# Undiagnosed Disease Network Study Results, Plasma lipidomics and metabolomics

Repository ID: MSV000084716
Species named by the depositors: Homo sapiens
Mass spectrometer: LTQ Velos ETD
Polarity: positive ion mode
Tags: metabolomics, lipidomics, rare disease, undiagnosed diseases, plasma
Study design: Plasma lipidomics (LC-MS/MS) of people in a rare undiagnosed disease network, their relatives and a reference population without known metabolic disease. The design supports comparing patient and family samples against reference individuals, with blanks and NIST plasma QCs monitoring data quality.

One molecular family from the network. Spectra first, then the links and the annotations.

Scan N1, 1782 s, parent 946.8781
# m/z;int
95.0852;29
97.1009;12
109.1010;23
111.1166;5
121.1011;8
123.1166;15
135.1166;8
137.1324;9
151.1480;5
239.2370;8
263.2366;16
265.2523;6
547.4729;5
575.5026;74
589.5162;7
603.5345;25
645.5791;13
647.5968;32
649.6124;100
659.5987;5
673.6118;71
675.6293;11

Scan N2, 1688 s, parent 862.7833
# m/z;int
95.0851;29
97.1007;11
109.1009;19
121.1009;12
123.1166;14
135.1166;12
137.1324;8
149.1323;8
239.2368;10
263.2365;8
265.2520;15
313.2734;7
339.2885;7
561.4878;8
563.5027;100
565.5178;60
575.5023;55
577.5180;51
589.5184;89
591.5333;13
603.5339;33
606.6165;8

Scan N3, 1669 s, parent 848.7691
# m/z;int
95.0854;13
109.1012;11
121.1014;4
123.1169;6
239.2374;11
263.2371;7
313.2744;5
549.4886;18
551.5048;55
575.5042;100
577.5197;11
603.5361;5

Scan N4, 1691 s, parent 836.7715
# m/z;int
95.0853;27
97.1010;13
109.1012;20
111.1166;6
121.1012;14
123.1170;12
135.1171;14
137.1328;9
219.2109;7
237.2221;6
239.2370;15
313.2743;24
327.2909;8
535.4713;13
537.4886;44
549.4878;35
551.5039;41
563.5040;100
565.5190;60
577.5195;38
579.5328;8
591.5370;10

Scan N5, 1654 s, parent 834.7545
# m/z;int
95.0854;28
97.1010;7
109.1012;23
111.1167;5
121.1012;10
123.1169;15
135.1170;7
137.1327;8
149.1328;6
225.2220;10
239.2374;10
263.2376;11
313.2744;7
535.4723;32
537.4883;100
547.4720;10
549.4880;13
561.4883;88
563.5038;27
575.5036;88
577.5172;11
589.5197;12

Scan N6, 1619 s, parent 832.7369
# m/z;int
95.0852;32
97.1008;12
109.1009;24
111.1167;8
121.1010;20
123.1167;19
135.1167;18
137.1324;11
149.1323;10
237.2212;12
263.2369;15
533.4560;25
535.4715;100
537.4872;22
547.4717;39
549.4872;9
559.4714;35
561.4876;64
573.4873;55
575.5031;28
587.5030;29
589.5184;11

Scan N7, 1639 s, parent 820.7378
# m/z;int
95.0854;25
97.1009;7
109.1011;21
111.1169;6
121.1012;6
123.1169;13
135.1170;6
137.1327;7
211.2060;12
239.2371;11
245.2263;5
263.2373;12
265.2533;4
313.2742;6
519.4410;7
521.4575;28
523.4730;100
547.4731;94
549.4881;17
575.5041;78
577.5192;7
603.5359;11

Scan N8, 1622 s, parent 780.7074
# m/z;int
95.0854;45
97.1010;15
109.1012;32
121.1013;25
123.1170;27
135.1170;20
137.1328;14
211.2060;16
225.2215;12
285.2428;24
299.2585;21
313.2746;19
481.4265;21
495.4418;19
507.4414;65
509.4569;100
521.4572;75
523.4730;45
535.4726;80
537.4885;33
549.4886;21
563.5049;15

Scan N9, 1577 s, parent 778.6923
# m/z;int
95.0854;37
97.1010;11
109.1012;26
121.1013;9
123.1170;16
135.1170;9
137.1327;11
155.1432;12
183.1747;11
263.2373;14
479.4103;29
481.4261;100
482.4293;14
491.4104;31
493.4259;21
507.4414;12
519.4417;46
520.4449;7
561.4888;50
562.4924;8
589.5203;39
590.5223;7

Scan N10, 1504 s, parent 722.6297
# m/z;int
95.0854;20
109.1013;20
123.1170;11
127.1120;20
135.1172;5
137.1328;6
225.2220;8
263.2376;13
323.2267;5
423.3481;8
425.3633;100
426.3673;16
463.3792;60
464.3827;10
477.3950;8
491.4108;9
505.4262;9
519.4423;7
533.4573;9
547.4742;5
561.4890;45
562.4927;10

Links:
N5 vs N7: delta m/z 14.0167, +CH2
N1 vs N5: delta m/z 112.1237, +C8H16
N4 vs N5: delta m/z 2.0170, +H2
N5 vs N9: delta m/z 56.0622, +C4H8
N5 vs N6: delta m/z 2.0176, +H2
N5 vs N10: delta m/z 112.1248, +C8H16
N5 vs N8: delta m/z 54.0471, +C4H6
N2 vs N7: delta m/z 42.0455, +C3H6
N3 vs N7: delta m/z 28.0313, +C2H4

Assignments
N5: Peaks explained: 575.5036 C37H67O4+, 537.4883 C34H65O4+. [M+NH4]+ of TG 49:2, C52H96O6 (rule-based lipid annotation). Only the total of carbons and double bonds is known.
N7: Level 3: TG 48:2 | C51H94O6 | [M+NH4]+. Only the total of carbons and double bonds is known.
N1: [M+NH4]+ of TG 57:2, C60H112O6 (rule-based lipid annotation). Sum composition; the individual chains are not resolved.
N4: Lipid: TG 49:1 (C52H98O6, [M+NH4]+).
N9: Lipid: TG 45:2 (C48H88O6, [M+NH4]+).
N6: Lipid: TG 49:3 (C52H94O6, [M+NH4]+). Only the total of carbons and double bonds is known.
N10: Lipid: TG 41:2 (C44H80O6, [M+NH4]+). Only the total of carbons and double bonds is known.
N8: Lipid: TG 45:1 (C48H90O6, [M+NH4]+).
N2: Lipid: TG 51:2 (C54H100O6, [M+NH4]+). Sum composition; the individual chains are not resolved.
N3: Main product ions: 575.5042 C37H67O4+, 551.5048 C35H67O4+, 549.4886 C35H65O4+, 95.0854 C7H11+. [M+NH4]+ of TG 50:2, C53H98O6 (rule-based lipid annotation). Only the total of carbons and double bonds is known.
